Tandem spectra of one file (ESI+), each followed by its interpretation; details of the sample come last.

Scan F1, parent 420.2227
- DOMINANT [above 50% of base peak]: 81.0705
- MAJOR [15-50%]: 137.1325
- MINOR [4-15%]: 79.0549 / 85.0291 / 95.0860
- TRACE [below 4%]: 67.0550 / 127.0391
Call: Likely formula C19H30O9 ([M+NH4]+, ion C19H34NO9+). Confidence 0.98. Energy setting: 27.5.
Structure candidates for C19H30O9 [M+NH4]+, most likely first: C=CC(C)(CCC=C(C)C)OC1OC(COC(=O)CC(=O)O)C(O)C(O)C1O, p=44%; CC(C)=CCCC(C)=CCOC1OC(COC(=O)CC(=O)O)C(O)C(O)C1O, p=33%; none of these, p=23%
Peaks: m/z 79.0549 C6H7+; m/z 81.0705 C6H9+; m/z 85.0291 C4H5O2+; m/z 95.0860 C7H11+; m/z 137.1325 C10H17+

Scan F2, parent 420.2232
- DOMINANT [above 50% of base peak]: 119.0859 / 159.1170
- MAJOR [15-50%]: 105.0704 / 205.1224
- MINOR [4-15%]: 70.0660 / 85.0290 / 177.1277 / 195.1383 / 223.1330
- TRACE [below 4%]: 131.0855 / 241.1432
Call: Likely formula C19H30O9 ([M+NH4]+, ion C19H34NO9+). Confidence 0.95. Energy setting: 27.5.
Peaks: m/z 85.0290 C4H5O2+; m/z 105.0704 C8H9+; m/z 119.0859 C9H11+; m/z 159.1170 C12H15+; m/z 177.1277 C12H17O+; m/z 195.1383 C12H19O2+; m/z 205.1224 C13H17O2+; m/z 223.1330 C13H19O3+

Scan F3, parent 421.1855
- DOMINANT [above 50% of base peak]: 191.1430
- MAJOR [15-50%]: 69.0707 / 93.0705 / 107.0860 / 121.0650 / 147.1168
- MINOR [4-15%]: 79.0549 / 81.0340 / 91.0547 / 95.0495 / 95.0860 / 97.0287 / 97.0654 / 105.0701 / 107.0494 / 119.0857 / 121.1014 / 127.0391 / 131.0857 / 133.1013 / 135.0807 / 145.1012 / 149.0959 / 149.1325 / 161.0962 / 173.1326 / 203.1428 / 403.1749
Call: Ion formula C22H29O8+; adduct and structure open. Confidence 0.95. Energy setting: 27.5.
Peaks: m/z 69.0707 C5H9+; m/z 79.0549 C6H7+; m/z 81.0340 C5H5O+; m/z 91.0547 C7H7+; m/z 93.0705 C7H9+; m/z 95.0495 C6H7O+; m/z 95.0860 C7H11+; m/z 97.0287 C5H5O2+; m/z 97.0654 C6H9O+; m/z 105.0701 C8H9+; m/z 107.0494 C7H7O+; m/z 107.0860 C8H11+; m/z 119.0857 C9H11+; m/z 121.0650 C8H9O+; m/z 121.1014 C9H13+; m/z 127.0391 C6H7O3+; m/z 131.0857 C10H11+; m/z 133.1013 C10H13+; m/z 135.0807 C9H11O+; m/z 145.1012 C11H13+; m/z 147.1168 C11H15+; m/z 149.0959 C10H13O+; m/z 149.1325 C11H17+; m/z 161.0962 C11H13O+; m/z 173.1326 C13H17+; m/z 191.1430 C13H19O+; m/z 203.1428 C14H19O+; m/z 403.1749 C22H27O7+

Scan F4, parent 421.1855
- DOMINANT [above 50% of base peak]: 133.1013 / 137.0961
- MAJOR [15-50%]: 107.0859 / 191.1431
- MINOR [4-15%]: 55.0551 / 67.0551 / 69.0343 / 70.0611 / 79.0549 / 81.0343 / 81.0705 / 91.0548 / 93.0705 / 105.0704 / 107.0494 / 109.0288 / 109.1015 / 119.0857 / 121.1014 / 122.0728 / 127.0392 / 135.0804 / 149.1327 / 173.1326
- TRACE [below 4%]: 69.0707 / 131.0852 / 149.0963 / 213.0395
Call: Ion formula C22H29O8+; adduct and structure open. Confidence 0.93. Energy setting: 27.5.
Peaks: m/z 55.0551 C4H7+; m/z 67.0551 C5H7+; m/z 69.0343 C4H5O+; m/z 79.0549 C6H7+; m/z 81.0343 C5H5O+; m/z 81.0705 C6H9+; m/z 91.0548 C7H7+; m/z 93.0705 C7H9+; m/z 105.0704 C8H9+; m/z 107.0494 C7H7O+; m/z 107.0859 C8H11+; m/z 109.0288 C6H5O2+; m/z 109.1015 C8H13+; m/z 119.0857 C9H11+; m/z 121.1014 C9H13+; m/z 127.0392 C6H7O3+; m/z 133.1013 C10H13+; m/z 135.0804 C9H11O+; m/z 137.0961 C9H13O+; m/z 149.1327 C11H17+; m/z 173.1326 C13H17+; m/z 191.1431 C13H19O+

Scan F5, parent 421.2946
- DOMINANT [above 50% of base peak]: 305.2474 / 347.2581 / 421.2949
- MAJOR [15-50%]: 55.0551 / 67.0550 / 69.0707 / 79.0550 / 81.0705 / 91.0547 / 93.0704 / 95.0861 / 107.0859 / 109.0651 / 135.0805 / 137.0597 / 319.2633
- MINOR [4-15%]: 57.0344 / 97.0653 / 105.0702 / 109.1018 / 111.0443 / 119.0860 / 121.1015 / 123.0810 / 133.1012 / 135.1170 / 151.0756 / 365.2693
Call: Ion formula C25H41O5+; adduct and structure open. Confidence 0.98. Energy setting: 27.5.
Peaks: m/z 55.0551 C4H7+; m/z 57.0344 C3H5O+; m/z 67.0550 C5H7+; m/z 69.0707 C5H9+; m/z 79.0550 C6H7+; m/z 81.0705 C6H9+; m/z 91.0547 C7H7+; m/z 93.0704 C7H9+; m/z 95.0861 C7H11+; m/z 97.0653 C6H9O+; m/z 105.0702 C8H9+; m/z 107.0859 C8H11+; m/z 109.0651 C7H9O+; m/z 109.1018 C8H13+; m/z 111.0443 C6H7O2+; m/z 119.0860 C9H11+; m/z 121.1015 C9H13+; m/z 123.0810 C8H11O+; m/z 133.1012 C10H13+; m/z 135.0805 C9H11O+; m/z 135.1170 C10H15+; m/z 137.0597 C8H9O2+; m/z 151.0756 C9H11O2+; m/z 305.2474 C20H33O2+; m/z 319.2633 C21H35O2+; m/z 347.2581 C22H35O3+; m/z 365.2693 C22H37O4+; m/z 421.2949 precursor

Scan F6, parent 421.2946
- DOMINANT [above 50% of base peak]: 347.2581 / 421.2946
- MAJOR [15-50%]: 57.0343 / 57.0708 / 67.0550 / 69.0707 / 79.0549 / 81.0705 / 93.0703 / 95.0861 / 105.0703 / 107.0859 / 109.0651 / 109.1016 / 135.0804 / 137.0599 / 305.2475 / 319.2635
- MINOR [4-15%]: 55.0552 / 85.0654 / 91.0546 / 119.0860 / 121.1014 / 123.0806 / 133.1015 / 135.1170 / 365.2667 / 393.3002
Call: Ion formula C25H41O5+; adduct and structure open. Confidence 0.98. Energy setting: 27.5.
Peaks: m/z 55.0552 C4H7+; m/z 57.0343 C3H5O+; m/z 57.0708 C4H9+; m/z 67.0550 C5H7+; m/z 69.0707 C5H9+; m/z 79.0549 C6H7+; m/z 81.0705 C6H9+; m/z 85.0654 C5H9O+; m/z 91.0546 C7H7+; m/z 93.0703 C7H9+; m/z 95.0861 C7H11+; m/z 105.0703 C8H9+; m/z 107.0859 C8H11+; m/z 109.0651 C7H9O+; m/z 109.1016 C8H13+; m/z 119.0860 C9H11+; m/z 121.1014 C9H13+; m/z 123.0806 C8H11O+; m/z 133.1015 C10H13+; m/z 135.0804 C9H11O+; m/z 135.1170 C10H15+; m/z 137.0599 C8H9O2+; m/z 305.2475 C20H33O2+; m/z 319.2635 C21H35O2+; m/z 347.2581 C22H35O3+; m/z 393.3002 C24H41O4+; m/z 421.2946 precursor

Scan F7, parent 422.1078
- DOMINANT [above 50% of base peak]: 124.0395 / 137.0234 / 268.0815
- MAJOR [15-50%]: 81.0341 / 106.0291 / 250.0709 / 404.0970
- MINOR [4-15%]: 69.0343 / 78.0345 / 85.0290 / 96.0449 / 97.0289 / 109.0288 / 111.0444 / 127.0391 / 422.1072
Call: Likely formula C19H19NO10 ([M+H]+, ion C19H20NO10+). Confidence 0.99. Energy setting: 27.5.
Peaks: m/z 69.0343 C4H5O+; m/z 78.0345 C5H4N+; m/z 81.0341 C5H5O+; m/z 85.0290 C4H5O2+; m/z 96.0449 C5H6NO+; m/z 97.0289 C5H5O2+; m/z 106.0291 C6H4NO+; m/z 109.0288 C6H5O2+; m/z 111.0444 C6H7O2+; m/z 124.0395 C6H6NO2+; m/z 127.0391 C6H7O3+; m/z 137.0234 C7H5O3+; m/z 250.0709 C12H12NO5+; m/z 268.0815 C12H14NO6+; m/z 422.1072 precursor

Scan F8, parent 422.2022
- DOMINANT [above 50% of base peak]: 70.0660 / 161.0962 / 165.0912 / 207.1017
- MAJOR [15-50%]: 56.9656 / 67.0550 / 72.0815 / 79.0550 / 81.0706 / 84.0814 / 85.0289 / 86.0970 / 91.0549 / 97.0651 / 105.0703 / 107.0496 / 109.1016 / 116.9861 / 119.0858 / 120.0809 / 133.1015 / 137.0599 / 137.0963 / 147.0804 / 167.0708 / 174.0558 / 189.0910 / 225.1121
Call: Ion formula C18H32NO10+; adduct and structure open. Confidence 0.98. Energy setting: 27.5.
Peaks: m/z 67.0550 C5H7+; m/z 79.0550 C6H7+; m/z 81.0706 C6H9+; m/z 85.0289 C4H5O2+; m/z 91.0549 C7H7+; m/z 97.0651 C6H9O+; m/z 105.0703 C8H9+; m/z 107.0496 C7H7O+; m/z 109.1016 C8H13+; m/z 119.0858 C9H11+; m/z 133.1015 C10H13+; m/z 137.0599 C8H9O2+; m/z 137.0963 C9H13O+; m/z 147.0804 C10H11O+; m/z 161.0962 C11H13O+; m/z 165.0912 C10H13O2+; m/z 167.0708 C9H11O3+; m/z 174.0558 C10H8NO2+; m/z 189.0910 C12H13O2+; m/z 207.1017 C12H15O3+; m/z 225.1121 C12H17O4+

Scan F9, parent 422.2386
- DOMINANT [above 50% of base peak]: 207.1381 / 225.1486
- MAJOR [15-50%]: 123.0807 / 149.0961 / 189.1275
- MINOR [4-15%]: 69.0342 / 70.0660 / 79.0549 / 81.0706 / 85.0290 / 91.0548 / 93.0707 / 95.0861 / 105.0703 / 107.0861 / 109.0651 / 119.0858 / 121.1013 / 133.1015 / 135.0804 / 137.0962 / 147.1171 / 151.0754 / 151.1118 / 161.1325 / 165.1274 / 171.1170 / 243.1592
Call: Ion formula C19H36NO9+; adduct and structure open. Confidence 1.00. Energy setting: 27.5.
Peaks: m/z 69.0342 C4H5O+; m/z 79.0549 C6H7+; m/z 81.0706 C6H9+; m/z 85.0290 C4H5O2+; m/z 91.0548 C7H7+; m/z 93.0707 C7H9+; m/z 95.0861 C7H11+; m/z 105.0703 C8H9+; m/z 107.0861 C8H11+; m/z 109.0651 C7H9O+; m/z 119.0858 C9H11+; m/z 121.1013 C9H13+; m/z 123.0807 C8H11O+; m/z 133.1015 C10H13+; m/z 135.0804 C9H11O+; m/z 137.0962 C9H13O+; m/z 147.1171 C11H15+; m/z 149.0961 C10H13O+; m/z 151.0754 C9H11O2+; m/z 151.1118 C10H15O+; m/z 161.1325 C12H17+; m/z 165.1274 C11H17O+; m/z 171.1170 C13H15+; m/z 189.1275 C13H17O+; m/z 207.1381 C13H19O2+; m/z 225.1486 C13H21O3+; m/z 243.1592 C13H23O4+

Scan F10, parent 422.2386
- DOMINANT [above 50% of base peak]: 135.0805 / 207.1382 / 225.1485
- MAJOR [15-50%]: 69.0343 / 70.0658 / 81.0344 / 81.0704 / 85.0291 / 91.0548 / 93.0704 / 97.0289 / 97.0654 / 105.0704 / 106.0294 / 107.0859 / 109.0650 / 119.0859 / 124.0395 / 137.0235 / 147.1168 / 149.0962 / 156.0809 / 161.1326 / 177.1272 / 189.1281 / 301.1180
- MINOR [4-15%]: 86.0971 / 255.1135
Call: Ion formula C19H36NO9+; adduct and structure open. Confidence 1.00. Energy setting: 27.5.
Peaks: m/z 69.0343 C4H5O+; m/z 81.0344 C5H5O+; m/z 81.0704 C6H9+; m/z 85.0291 C4H5O2+; m/z 91.0548 C7H7+; m/z 93.0704 C7H9+; m/z 97.0289 C5H5O2+; m/z 97.0654 C6H9O+; m/z 105.0704 C8H9+; m/z 107.0859 C8H11+; m/z 109.0650 C7H9O+; m/z 119.0859 C9H11+; m/z 135.0805 C9H11O+; m/z 137.0235 C7H5O3+; m/z 147.1168 C11H15+; m/z 149.0962 C10H13O+; m/z 156.0809 C11H10N+; m/z 161.1326 C12H17+; m/z 177.1272 C12H17O+; m/z 189.1281 C13H17O+; m/z 207.1382 C13H19O2+; m/z 225.1485 C13H21O3+

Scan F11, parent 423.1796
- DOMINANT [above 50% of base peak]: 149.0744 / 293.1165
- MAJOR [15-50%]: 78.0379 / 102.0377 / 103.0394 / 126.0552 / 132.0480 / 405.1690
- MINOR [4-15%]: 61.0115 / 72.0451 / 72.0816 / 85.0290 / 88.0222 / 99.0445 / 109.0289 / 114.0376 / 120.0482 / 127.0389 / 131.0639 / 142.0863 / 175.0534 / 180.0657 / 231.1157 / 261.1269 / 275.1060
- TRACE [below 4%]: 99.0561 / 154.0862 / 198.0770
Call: Likely formula C17H30N2O8S ([M+H]+, ion C17H31N2O8S+). Confidence 0.98. Energy setting: 27.5.
Structure candidates for C17H30N2O8S [M+H]+, most likely first: CC(C)(CO)C(O)C(=O)NCCC(=O)NCCSC(=O)CC(O)CCC(=O)O, p=11%; CC(O)(CC(=O)O)CC(=O)SCCNC(=O)CCNC(=O)C(O)C(C)(C)CO (in silico), p=5%; none of these, p=84%
Peaks: m/z 61.0115 C2H5S+; m/z 72.0451 C3H6NO+; m/z 72.0816 C4H10N+; m/z 78.0379 C2H8NS+; m/z 85.0290 C4H5O2+; m/z 88.0222 C3H6NS+; m/z 99.0445 C5H7O2+; m/z 102.0377 C4H8NS+; m/z 103.0394 C4H7O3+; m/z 109.0289 C6H5O2+; m/z 114.0376 C5H8NS+; m/z 120.0482 C4H10NOS+; m/z 126.0552 C6H8NO2+; m/z 127.0389 C6H7O3+; m/z 131.0639 C5H11N2S+; m/z 132.0480 C5H10NOS+; m/z 142.0863 C7H12NO2+; m/z 149.0744 C5H13N2OS+; m/z 175.0534 C6H11N2O2S+; m/z 180.0657 C9H10NO3+; m/z 261.1269 C11H21N2O3S+; m/z 275.1060 C11H19N2O4S+; m/z 293.1165 C11H21N2O5S+; m/z 405.1690 C17H29N2O7S+

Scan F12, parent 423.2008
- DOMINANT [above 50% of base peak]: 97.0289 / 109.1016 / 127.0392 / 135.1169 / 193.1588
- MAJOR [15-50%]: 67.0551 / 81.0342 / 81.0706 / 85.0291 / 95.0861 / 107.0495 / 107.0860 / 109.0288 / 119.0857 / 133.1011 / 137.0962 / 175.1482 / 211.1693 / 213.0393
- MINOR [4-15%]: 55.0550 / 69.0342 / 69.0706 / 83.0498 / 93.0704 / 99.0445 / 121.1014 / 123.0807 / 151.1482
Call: Ion formula C22H31O8+; adduct and structure open. Confidence 0.99. Energy setting: 27.5.
Peaks: m/z 55.0550 C4H7+; m/z 67.0551 C5H7+; m/z 69.0342 C4H5O+; m/z 69.0706 C5H9+; m/z 81.0342 C5H5O+; m/z 81.0706 C6H9+; m/z 83.0498 C5H7O+; m/z 85.0291 C4H5O2+; m/z 93.0704 C7H9+; m/z 95.0861 C7H11+; m/z 97.0289 C5H5O2+; m/z 99.0445 C5H7O2+; m/z 107.0495 C7H7O+; m/z 107.0860 C8H11+; m/z 109.0288 C6H5O2+; m/z 109.1016 C8H13+; m/z 119.0857 C9H11+; m/z 121.1014 C9H13+; m/z 123.0807 C8H11O+; m/z 127.0392 C6H7O3+; m/z 133.1011 C10H13+; m/z 135.1169 C10H15+; m/z 137.0962 C9H13O+; m/z 151.1482 C11H19+; m/z 175.1482 C13H19+; m/z 193.1588 C13H21O+; m/z 211.1693 C13H23O2+; m/z 213.0393 C9H9O6+

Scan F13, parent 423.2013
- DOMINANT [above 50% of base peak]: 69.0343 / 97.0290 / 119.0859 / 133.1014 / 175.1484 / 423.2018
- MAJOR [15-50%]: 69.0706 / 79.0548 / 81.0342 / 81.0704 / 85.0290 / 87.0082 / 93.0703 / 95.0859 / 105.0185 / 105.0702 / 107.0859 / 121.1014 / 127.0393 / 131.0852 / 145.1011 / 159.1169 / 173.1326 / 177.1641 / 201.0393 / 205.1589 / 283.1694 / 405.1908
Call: Ion formula C22H31O8+; adduct and structure open. Confidence 0.97. Energy setting: 27.5.
Peaks: m/z 69.0343 C4H5O+; m/z 69.0706 C5H9+; m/z 79.0548 C6H7+; m/z 81.0342 C5H5O+; m/z 81.0704 C6H9+; m/z 85.0290 C4H5O2+; m/z 87.0082 C3H3O3+; m/z 93.0703 C7H9+; m/z 95.0859 C7H11+; m/z 97.0290 C5H5O2+; m/z 105.0185 C3H5O4+; m/z 105.0702 C8H9+; m/z 107.0859 C8H11+; m/z 119.0859 C9H11+; m/z 121.1014 C9H13+; m/z 127.0393 C6H7O3+; m/z 131.0852 C10H11+; m/z 133.1014 C10H13+; m/z 145.1011 C11H13+; m/z 159.1169 C12H15+; m/z 173.1326 C13H17+; m/z 175.1484 C13H19+; m/z 177.1641 C13H21+; m/z 201.0393 C8H9O6+; m/z 205.1589 C14H21O+; m/z 283.1694 C19H23O2+; m/z 405.1908 C22H29O7+; m/z 423.2018 precursor

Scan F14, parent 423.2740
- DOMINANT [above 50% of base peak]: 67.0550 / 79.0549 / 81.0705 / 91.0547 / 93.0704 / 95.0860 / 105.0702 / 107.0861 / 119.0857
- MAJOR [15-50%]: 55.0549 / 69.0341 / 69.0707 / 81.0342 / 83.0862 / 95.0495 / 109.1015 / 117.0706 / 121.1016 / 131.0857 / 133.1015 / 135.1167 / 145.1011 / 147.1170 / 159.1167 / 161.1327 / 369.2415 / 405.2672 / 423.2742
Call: Ion formula C24H39O6+; adduct and structure open. Confidence 0.99. Energy setting: 27.5.
Peaks: m/z 55.0549 C4H7+; m/z 67.0550 C5H7+; m/z 69.0341 C4H5O+; m/z 69.0707 C5H9+; m/z 79.0549 C6H7+; m/z 81.0342 C5H5O+; m/z 81.0705 C6H9+; m/z 83.0862 C6H11+; m/z 91.0547 C7H7+; m/z 93.0704 C7H9+; m/z 95.0495 C6H7O+; m/z 95.0860 C7H11+; m/z 105.0702 C8H9+; m/z 107.0861 C8H11+; m/z 109.1015 C8H13+; m/z 117.0706 C9H9+; m/z 119.0857 C9H11+; m/z 121.1016 C9H13+; m/z 131.0857 C10H11+; m/z 133.1015 C10H13+; m/z 135.1167 C10H15+; m/z 145.1011 C11H13+; m/z 147.1170 C11H15+; m/z 159.1167 C12H15+; m/z 161.1327 C12H17+; m/z 423.2742 precursor

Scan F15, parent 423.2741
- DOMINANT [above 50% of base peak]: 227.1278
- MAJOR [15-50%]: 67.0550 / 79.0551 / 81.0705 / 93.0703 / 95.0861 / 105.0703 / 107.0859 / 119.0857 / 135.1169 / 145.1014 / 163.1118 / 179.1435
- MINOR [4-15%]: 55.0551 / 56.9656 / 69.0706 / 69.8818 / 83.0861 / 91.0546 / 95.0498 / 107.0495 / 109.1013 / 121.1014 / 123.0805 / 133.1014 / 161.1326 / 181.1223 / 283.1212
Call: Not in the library, but it fragments like FA 18:4 offset by +146.0579 = +C6H10O4. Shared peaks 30, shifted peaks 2. Formula C24H38O6, [M+H]+. The formula is firmer than the structure. Energy setting: 27.5.
Peaks: m/z 55.0551 C4H7+; m/z 67.0550 C5H7+; m/z 69.0706 C5H9+; m/z 79.0551 C6H7+; m/z 81.0705 C6H9+; m/z 83.0861 C6H11+; m/z 91.0546 C7H7+; m/z 93.0703 C7H9+; m/z 95.0498 C6H7O+; m/z 95.0861 C7H11+; m/z 105.0703 C8H9+; m/z 107.0859 C8H11+; m/z 109.1013 C8H13+; m/z 119.0857 C9H11+; m/z 121.1014 C9H13+; m/z 123.0805 C8H11O+; m/z 133.1014 C10H13+; m/z 135.1169 C10H15+; m/z 145.1014 C11H13+; m/z 161.1326 C12H17+; m/z 163.1118 C11H15O+; m/z 179.1435 C12H19O+; m/z 227.1278 C12H19O4+

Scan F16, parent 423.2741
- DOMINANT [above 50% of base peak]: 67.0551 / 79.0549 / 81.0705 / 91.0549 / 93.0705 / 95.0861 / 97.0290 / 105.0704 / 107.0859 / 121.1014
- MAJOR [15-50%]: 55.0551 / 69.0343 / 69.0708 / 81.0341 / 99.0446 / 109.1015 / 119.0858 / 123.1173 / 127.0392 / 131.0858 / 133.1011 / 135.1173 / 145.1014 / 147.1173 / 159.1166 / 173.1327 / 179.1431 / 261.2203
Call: Ion formula C24H39O6+; adduct and structure open. Confidence 0.99. Energy setting: 27.5.
Peaks: m/z 55.0551 C4H7+; m/z 67.0551 C5H7+; m/z 69.0343 C4H5O+; m/z 69.0708 C5H9+; m/z 79.0549 C6H7+; m/z 81.0341 C5H5O+; m/z 81.0705 C6H9+; m/z 91.0549 C7H7+; m/z 93.0705 C7H9+; m/z 95.0861 C7H11+; m/z 97.0290 C5H5O2+; m/z 99.0446 C5H7O2+; m/z 105.0704 C8H9+; m/z 107.0859 C8H11+; m/z 109.1015 C8H13+; m/z 119.0858 C9H11+; m/z 121.1014 C9H13+; m/z 123.1173 C9H15+; m/z 127.0392 C6H7O3+; m/z 131.0858 C10H11+; m/z 133.1011 C10H13+; m/z 135.1173 C10H15+; m/z 145.1014 C11H13+; m/z 147.1173 C11H15+; m/z 159.1166 C12H15+; m/z 173.1327 C13H17+; m/z 179.1431 C12H19O+

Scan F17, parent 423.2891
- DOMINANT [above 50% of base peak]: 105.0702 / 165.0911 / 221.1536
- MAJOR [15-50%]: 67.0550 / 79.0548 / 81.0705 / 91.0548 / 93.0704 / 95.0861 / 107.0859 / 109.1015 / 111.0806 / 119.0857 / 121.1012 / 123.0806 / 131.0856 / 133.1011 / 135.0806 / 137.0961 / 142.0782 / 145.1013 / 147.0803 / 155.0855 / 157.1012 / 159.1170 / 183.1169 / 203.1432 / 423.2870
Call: Ion formula C28H39O3+; adduct and structure open. Confidence 0.93. Energy setting: 27.5.
Peaks: m/z 67.0550 C5H7+; m/z 79.0548 C6H7+; m/z 81.0705 C6H9+; m/z 91.0548 C7H7+; m/z 93.0704 C7H9+; m/z 95.0861 C7H11+; m/z 105.0702 C8H9+; m/z 107.0859 C8H11+; m/z 109.1015 C8H13+; m/z 111.0806 C7H11O+; m/z 119.0857 C9H11+; m/z 121.1012 C9H13+; m/z 123.0806 C8H11O+; m/z 131.0856 C10H11+; m/z 133.1011 C10H13+; m/z 135.0806 C9H11O+; m/z 137.0961 C9H13O+; m/z 142.0782 C11H10+•; m/z 145.1013 C11H13+; m/z 147.0803 C10H11O+; m/z 155.0855 C12H11+; m/z 157.1012 C12H13+; m/z 159.1170 C12H15+; m/z 165.0911 C10H13O2+; m/z 183.1169 C14H15+; m/z 203.1432 C14H19O+; m/z 221.1536 C14H21O2+; m/z 423.2870 precursor

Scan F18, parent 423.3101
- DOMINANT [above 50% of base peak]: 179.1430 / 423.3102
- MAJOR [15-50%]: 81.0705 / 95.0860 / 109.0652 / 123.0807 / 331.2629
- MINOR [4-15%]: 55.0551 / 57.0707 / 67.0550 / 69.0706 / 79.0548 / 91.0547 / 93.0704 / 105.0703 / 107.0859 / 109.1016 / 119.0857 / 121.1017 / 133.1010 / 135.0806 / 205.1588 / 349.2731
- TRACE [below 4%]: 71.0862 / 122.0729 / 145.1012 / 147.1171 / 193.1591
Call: Likely formula C25H42O5 ([M+H]+, ion C25H43O5+). Confidence 0.83. Energy setting: 27.5.
Structure candidates for C25H42O5 [M+H]+, most likely first: CCCCCc1oc(C=CCCCCCCCCC(=O)OCC(O)CO)c(C)c1C (in silico), p=16%; none of these, p=84%
Peaks: m/z 55.0551 C4H7+; m/z 57.0707 C4H9+; m/z 67.0550 C5H7+; m/z 69.0706 C5H9+; m/z 79.0548 C6H7+; m/z 81.0705 C6H9+; m/z 91.0547 C7H7+; m/z 93.0704 C7H9+; m/z 95.0860 C7H11+; m/z 105.0703 C8H9+; m/z 107.0859 C8H11+; m/z 109.0652 C7H9O+; m/z 109.1016 C8H13+; m/z 119.0857 C9H11+; m/z 121.1017 C9H13+; m/z 123.0807 C8H11O+; m/z 133.1010 C10H13+; m/z 135.0806 C9H11O+; m/z 145.1012 C11H13+; m/z 179.1430 C12H19O+; m/z 205.1588 C14H21O+; m/z 331.2629 C22H35O2+; m/z 423.3102 precursor

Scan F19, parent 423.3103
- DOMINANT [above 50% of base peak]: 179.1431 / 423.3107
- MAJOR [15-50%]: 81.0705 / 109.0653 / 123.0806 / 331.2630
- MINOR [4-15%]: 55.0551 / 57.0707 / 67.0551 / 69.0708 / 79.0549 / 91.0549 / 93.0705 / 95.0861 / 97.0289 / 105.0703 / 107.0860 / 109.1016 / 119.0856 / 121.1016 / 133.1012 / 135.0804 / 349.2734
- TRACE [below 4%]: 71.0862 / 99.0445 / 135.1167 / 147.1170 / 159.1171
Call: Likely formula C25H42O5 ([M+H]+, ion C25H43O5+). Confidence 0.83. Energy setting: 27.5.
Structure candidates for C25H42O5 [M+H]+, most likely first: CCCCCc1oc(C=CCCCCCCCCC(=O)OCC(O)CO)c(C)c1C (in silico), p=16%; none of these, p=84%
Peaks: m/z 55.0551 C4H7+; m/z 57.0707 C4H9+; m/z 67.0551 C5H7+; m/z 69.0708 C5H9+; m/z 71.0862 C5H11+; m/z 79.0549 C6H7+; m/z 81.0705 C6H9+; m/z 91.0549 C7H7+; m/z 93.0705 C7H9+; m/z 95.0861 C7H11+; m/z 97.0289 C5H5O2+; m/z 99.0445 C5H7O2+; m/z 105.0703 C8H9+; m/z 107.0860 C8H11+; m/z 109.0653 C7H9O+; m/z 109.1016 C8H13+; m/z 119.0856 C9H11+; m/z 121.1016 C9H13+; m/z 123.0806 C8H11O+; m/z 133.1012 C10H13+; m/z 135.0804 C9H11O+; m/z 135.1167 C10H15+; m/z 147.1170 C11H15+; m/z 159.1171 C12H15+; m/z 179.1431 C12H19O+; m/z 331.2630 C22H35O2+; m/z 423.3107 precursor

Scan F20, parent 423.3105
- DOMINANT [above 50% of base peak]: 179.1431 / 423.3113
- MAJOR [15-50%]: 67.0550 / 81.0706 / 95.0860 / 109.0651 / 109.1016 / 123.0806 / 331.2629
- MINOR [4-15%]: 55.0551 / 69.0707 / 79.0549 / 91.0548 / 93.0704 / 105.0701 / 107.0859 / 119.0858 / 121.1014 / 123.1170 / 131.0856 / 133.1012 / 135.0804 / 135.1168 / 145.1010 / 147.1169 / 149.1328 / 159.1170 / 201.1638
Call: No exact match. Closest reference: MG 18:3 ([M+H]+ 353.2686), shifted by +70.0419 (+C4H6O). (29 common, 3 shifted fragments) So [M+H]+ of C25H42O5. The formula is firmer than the structure. Energy setting: 27.5.
Peaks: m/z 55.0551 C4H7+; m/z 67.0550 C5H7+; m/z 69.0707 C5H9+; m/z 79.0549 C6H7+; m/z 81.0706 C6H9+; m/z 91.0548 C7H7+; m/z 93.0704 C7H9+; m/z 95.0860 C7H11+; m/z 105.0701 C8H9+; m/z 107.0859 C8H11+; m/z 109.1016 C8H13+; m/z 119.0858 C9H11+; m/z 121.1014 C9H13+; m/z 123.1170 C9H15+; m/z 131.0856 C10H11+; m/z 133.1012 C10H13+; m/z 135.0804 C9H11O+; m/z 135.1168 C10H15+; m/z 145.1010 C11H13+; m/z 147.1169 C11H15+; m/z 149.1328 C11H17+; m/z 159.1170 C12H15+; m/z 179.1431 C12H19O+; m/z 201.1638 C15H21+; m/z 331.2629 C22H35O2+; m/z 423.3113 precursor

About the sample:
Species named by the depositors: Taraxacum mongolicum
MS platform: Q Exactive
Title: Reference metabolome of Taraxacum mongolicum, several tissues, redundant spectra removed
